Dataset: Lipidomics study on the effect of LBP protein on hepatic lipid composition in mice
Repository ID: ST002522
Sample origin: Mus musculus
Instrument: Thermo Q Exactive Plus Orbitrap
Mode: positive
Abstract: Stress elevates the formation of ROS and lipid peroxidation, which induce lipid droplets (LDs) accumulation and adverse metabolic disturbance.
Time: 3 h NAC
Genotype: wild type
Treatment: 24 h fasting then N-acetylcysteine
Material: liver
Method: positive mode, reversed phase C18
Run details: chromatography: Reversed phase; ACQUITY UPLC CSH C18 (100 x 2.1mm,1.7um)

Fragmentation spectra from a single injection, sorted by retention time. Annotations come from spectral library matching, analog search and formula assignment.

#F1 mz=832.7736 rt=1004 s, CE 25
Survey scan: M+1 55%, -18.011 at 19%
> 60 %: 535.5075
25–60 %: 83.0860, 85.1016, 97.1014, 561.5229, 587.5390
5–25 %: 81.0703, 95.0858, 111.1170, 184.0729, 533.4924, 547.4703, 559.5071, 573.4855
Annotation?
Ion C53H102NO5+, likely [M+NH4]+ of C53H98O5; structure open. Class: Glycerolipids. (p = 0.94).
Fragment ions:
  81.0703: C6H9+
  83.0860: C6H11+
  85.1016: C6H13+
  95.0858: C7H11+
  97.1014: C7H13+
  111.1170: C8H15+
  184.0729: C9H12O4+•
  533.4924: C35H65O3+
  535.5075: C35H67O3+
  559.5071: C37H67O3+
  561.5229: C37H69O3+
  587.5390: C39H71O3+

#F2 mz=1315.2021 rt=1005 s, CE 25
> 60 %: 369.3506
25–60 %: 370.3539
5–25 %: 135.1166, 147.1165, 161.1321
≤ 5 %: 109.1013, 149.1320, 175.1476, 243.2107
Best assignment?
Lipid CE 18:2 (C45H76O2, [2M+NH4]+); chains and positions are not fixed. Another ion of the same compound would help confirm this. (p = 0.91).
Fragment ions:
  135.1166: C10H15+
  147.1165: C11H15+
  161.1321: C12H17+
  243.2107: C18H27+
  369.3506: C27H45+

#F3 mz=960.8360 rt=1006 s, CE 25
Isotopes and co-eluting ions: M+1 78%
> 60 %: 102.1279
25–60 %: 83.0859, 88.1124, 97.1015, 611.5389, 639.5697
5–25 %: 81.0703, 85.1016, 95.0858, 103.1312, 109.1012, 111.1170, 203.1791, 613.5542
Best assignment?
Composition C63H110NO5+; not identified further. Another ion of the same compound would help confirm this. (p = 0.97).
Fragment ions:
  81.0703: C6H9+
  83.0859: C6H11+
  85.1016: C6H13+
  88.1124: C5H14N+
  95.0858: C7H11+
  97.1015: C7H13+
  102.1279: C6H16N+
  109.1012: C8H13+
  111.1170: C8H15+
  203.1791: C15H23+
  611.5389: C41H71O3+
  613.5542: C41H73O3+
  639.5697: C43H75O3+

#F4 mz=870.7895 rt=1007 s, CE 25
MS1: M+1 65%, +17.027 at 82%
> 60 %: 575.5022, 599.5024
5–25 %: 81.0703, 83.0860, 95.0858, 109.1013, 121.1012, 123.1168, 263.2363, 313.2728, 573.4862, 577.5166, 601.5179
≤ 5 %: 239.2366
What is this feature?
Composition C56H104NO5+; not identified further. Another ion of the same compound would help confirm this. (p = 0.96).
Fragment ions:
  81.0703: C6H9+
  83.0860: C6H11+
  95.0858: C7H11+
  109.1013: C8H13+
  121.1012: C9H13+
  123.1168: C9H15+
  263.2363: C18H31O+
  313.2728: C19H37O3+
  573.4862: C37H65O4+
  575.5022: C37H67O4+
  599.5024: C39H67O4+
  601.5179: C39H69O4+

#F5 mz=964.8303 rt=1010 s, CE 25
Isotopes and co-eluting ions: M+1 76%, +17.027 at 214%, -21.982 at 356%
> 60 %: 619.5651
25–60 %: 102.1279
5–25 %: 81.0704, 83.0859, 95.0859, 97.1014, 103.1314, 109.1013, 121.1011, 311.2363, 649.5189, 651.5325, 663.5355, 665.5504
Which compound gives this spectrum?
Composition C62H110NO6+; not identified further. Class: Glycerolipids. (p = 1.00).
Fragment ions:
  81.0704: C6H9+
  83.0859: C6H11+
  95.0859: C7H11+
  97.1014: C7H13+
  109.1013: C8H13+
  121.1011: C9H13+
  311.2363: C22H31O+
  619.5651: C40H75O4+
  649.5189: C43H69O4+
  663.5355: C44H71O4+
  665.5504: C44H73O4+

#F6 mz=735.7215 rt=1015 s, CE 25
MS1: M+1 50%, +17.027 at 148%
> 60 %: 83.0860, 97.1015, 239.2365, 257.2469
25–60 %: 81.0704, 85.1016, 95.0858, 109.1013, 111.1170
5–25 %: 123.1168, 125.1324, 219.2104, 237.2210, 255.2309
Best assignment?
Tentative composition C48H95O4+. (p = 0.54).
Fragment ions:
  81.0704: C6H9+
  83.0860: C6H11+
  85.1016: C6H13+
  95.0858: C7H11+
  97.1015: C7H13+
  109.1013: C8H13+
  111.1170: C8H15+
  123.1168: C9H15+
  125.1324: C9H17+
  219.2104: C16H27+
  237.2210: C16H29O+
  239.2365: C16H31O+
  257.2469: C16H33O2+

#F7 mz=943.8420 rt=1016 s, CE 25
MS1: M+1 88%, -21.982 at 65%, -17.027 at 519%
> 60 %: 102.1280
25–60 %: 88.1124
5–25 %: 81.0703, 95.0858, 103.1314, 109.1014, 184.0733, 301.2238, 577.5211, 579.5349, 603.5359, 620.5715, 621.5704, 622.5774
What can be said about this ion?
Composition C59H111N2O6+; not identified further. Another ion of the same compound would help confirm this. (p = 0.96).
Fragment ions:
  81.0703: C6H9+
  88.1124: C5H14N+
  95.0858: C7H11+
  102.1280: C6H16N+
  109.1014: C8H13+
  577.5211: C37H69O4+
  579.5349: C37H71O4+
  603.5359: C39H71O4+
  622.5774: C39H76NO4+

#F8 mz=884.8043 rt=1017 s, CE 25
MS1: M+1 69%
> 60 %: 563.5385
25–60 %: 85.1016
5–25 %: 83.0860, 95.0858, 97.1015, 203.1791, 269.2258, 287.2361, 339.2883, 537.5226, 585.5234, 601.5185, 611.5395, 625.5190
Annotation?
Tentative composition C57H106NO5+.
Fragment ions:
  83.0860: C6H11+
  85.1016: C6H13+
  95.0858: C7H11+
  97.1015: C7H13+
  203.1791: C15H23+
  269.2258: C20H29+
  287.2361: C20H31O+
  537.5226: C35H69O3+
  563.5385: C37H71O3+
  585.5234: C39H69O3+
  601.5185: C39H69O4+
  611.5395: C41H71O3+

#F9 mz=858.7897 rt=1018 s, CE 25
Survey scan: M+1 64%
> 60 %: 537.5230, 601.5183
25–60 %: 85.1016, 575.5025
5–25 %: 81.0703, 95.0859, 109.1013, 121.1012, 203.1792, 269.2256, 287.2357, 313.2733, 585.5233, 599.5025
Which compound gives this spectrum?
Level 3: C55H100O5 | [M+NH4]+ | TG O-52:4 or isomer. Only the total of carbons and double bonds is known.
Fragment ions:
  85.1016: C6H13+
  95.0859: C7H11+
  121.1012: C9H13+
  203.1792: C15H23+
  537.5230: C35H69O3+
  585.5233: C39H69O3+
  601.5183: C39H69O4+

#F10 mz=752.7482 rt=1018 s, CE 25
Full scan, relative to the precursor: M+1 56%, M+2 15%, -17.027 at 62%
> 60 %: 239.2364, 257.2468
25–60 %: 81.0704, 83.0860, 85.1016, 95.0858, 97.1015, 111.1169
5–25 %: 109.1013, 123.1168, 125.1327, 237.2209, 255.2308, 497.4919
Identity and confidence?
Ion C48H98NO4+, likely [M+NH4]+ of C48H94O4; structure open. (p = 0.75).
Fragment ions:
  81.0704: C6H9+
  83.0860: C6H11+
  85.1016: C6H13+
  95.0858: C7H11+
  97.1015: C7H13+
  109.1013: C8H13+
  111.1169: C8H15+
  123.1168: C9H15+
  125.1327: C9H17+
  237.2209: C16H29O+
  239.2364: C16H31O+
  257.2468: C16H33O2+
  497.4919: C32H65O3+
Candidates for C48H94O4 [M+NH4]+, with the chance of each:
  16-hexadecanoyloxyhexadecyl hexadecanoate, CCCCCCCCCCCCCCCC(=O)OCCCCCCCCCCCCCCCCOC(=O)CCCCCCCCCCCCCCC: 0.18
  1,2-O,O-dihexadecanoyl-1,2-hexadecanediol, CCCCCCCCCCCCCCCC(=O)OCC(CCCCCCCCCCCCCC)OC(=O)CCCCCCCCCCCCCCC: 0.09
  not listed: 0.73

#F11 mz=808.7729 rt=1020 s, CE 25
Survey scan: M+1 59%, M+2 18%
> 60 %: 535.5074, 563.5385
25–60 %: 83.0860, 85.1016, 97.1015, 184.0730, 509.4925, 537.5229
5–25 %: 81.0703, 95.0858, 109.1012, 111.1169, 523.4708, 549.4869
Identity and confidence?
C51H98O5, [M+NH4]+: TG O-48:1 or an isomer (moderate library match). Class: ether triacylglycerol.
Fragment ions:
  81.0703: C6H9+
  83.0860: C6H11+
  85.1016: C6H13+
  95.0858: C7H11+
  97.1015: C7H13+
  109.1012: C8H13+
  111.1169: C8H15+
  509.4925: C33H65O3+
  523.4708: C33H63O4+
  535.5074: C35H67O3+
  537.5229: C35H69O3+
  563.5385: C37H71O3+

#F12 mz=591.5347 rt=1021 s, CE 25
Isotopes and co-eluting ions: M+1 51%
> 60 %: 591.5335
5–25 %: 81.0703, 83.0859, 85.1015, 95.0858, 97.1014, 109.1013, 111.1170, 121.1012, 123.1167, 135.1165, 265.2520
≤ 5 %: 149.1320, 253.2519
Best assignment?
Composition C38H71O4+; not identified further. (p = 1.00).
Fragment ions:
  81.0703: C6H9+
  83.0859: C6H11+
  85.1015: C6H13+
  95.0858: C7H11+
  97.1014: C7H13+
  109.1013: C8H13+
  111.1170: C8H15+
  121.1012: C9H13+
  123.1167: C9H15+
  135.1165: C10H15+
  149.1320: C11H17+
  253.2519: C17H33O+
  265.2520: C18H33O+
  591.5335: C38H71O4+ (precursor)
